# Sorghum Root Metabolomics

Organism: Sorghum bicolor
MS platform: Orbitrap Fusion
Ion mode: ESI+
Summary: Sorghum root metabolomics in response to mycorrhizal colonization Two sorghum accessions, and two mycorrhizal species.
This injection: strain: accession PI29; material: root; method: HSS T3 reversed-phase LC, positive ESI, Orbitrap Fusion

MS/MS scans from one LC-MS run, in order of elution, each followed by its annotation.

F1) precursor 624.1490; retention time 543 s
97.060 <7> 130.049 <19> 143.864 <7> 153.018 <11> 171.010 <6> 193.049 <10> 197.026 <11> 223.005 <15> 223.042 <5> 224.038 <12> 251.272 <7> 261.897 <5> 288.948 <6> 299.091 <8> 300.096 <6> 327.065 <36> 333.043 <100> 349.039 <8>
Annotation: Main product ions: 224.038 C10H10NO3S+, 223.005 C10H7O4S+, 130.049 C5H8NO3+. Composition C26H30N3O13S+; not identified further. Class: Carboxylic acids and derivatives.

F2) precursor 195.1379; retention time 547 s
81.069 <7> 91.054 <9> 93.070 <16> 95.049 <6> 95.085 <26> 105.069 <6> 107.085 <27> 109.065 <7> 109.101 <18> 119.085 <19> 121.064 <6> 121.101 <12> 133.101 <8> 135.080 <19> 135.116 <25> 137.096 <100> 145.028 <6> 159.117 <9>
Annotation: Composition C12H19O2+; not identified further.

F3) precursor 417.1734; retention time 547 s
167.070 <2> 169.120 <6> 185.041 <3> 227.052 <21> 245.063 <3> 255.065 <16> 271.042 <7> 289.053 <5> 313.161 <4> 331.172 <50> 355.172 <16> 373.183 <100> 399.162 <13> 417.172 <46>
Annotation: Ion C17H30NaO10+, likely [M+Na]+ of C17H30O10; structure open. Class: Fatty Acyls.

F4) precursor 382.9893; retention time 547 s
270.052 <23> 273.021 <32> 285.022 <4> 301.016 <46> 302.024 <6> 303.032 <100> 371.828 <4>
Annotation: Main product ions: 303.032 C15H11O5S+, 301.016 C15H9O5S+, 273.021 C14H9O4S+. Ion C15H11O8S2+, likely [M+H]+ of C15H10O8S2; structure open.

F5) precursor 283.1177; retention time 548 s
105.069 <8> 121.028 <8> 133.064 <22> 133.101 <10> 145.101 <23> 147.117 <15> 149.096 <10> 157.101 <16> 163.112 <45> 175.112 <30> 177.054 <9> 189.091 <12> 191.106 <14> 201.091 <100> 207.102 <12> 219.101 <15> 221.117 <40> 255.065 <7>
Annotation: Ion C14H19O6+, likely [M+H]+ of C14H18O6; structure open.

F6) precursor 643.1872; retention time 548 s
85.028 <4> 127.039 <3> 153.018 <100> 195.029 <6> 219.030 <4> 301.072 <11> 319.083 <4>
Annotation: Composition C28H35O17+; not identified further.

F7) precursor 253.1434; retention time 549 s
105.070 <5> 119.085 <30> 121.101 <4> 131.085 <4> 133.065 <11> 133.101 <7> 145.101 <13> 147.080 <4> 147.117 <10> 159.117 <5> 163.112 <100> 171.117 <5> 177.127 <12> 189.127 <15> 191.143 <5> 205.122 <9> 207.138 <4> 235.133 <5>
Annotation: Level 3: related to the [M+H]+ ion of Lychnopholic acid, C=C1CCC=C(C(=O)O)CC(O)C2C1CC2(C)C, with +O -CH2 (+1.9793 Da). Likely C14H20O4, observed as [M+H]+. The scaffold is a hypothesis.

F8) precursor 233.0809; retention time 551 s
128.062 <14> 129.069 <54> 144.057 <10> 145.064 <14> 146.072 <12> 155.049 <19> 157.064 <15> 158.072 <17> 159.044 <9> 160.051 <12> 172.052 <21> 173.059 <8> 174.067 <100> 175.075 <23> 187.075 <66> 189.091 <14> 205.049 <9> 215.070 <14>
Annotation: Composition C13H13O4+; not identified further. Possibly formed in the source.

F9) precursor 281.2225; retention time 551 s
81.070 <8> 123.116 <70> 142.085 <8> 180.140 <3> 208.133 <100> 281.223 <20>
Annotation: Ion C16H29N2O2+, likely [M+H]+ of C16H28N2O2; structure open.
Ranked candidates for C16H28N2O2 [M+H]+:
- CC(C)C1CC(=O)N(C2CC(C)(C)NC(C)(C)C2)C1=O, p=0.23
- CCCC1CC(=O)N(C2CC(C)(C)NC(C)(C)C2)C1=O, p=0.08
- other, p=0.69

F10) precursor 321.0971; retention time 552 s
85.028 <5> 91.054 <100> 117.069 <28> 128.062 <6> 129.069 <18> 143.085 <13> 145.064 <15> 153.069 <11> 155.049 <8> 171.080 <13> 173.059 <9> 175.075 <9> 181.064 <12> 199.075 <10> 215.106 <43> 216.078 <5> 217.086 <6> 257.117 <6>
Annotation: Best ion formula, uncertain: C16H17O7+.

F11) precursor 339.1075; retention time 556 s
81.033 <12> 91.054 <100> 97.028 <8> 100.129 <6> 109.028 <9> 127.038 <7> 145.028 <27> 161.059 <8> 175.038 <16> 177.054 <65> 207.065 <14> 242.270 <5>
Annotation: Peaks explained: 177.054 C10H9O3+, 145.028 C9H5O2+, 91.054 C7H7+. Composition C16H19O8+; not identified further.

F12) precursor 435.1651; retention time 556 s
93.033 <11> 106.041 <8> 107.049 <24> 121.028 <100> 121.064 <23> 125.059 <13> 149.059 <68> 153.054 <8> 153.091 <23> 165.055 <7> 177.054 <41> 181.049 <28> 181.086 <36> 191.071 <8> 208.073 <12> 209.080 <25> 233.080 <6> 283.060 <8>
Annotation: Assigned ions: 177.054 C10H9O3+, 149.059 C9H9O2+, 121.028 C7H5O2+. Composition C22H27O9+; not identified further.
Ranked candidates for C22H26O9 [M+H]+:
- Inflatin D, COc1cc(=O)oc2c1C(OC1OC(C)C(C)c3oc(=O)cc(OC)c31)OC(C)C2C, p=0.12
- other, p=0.88
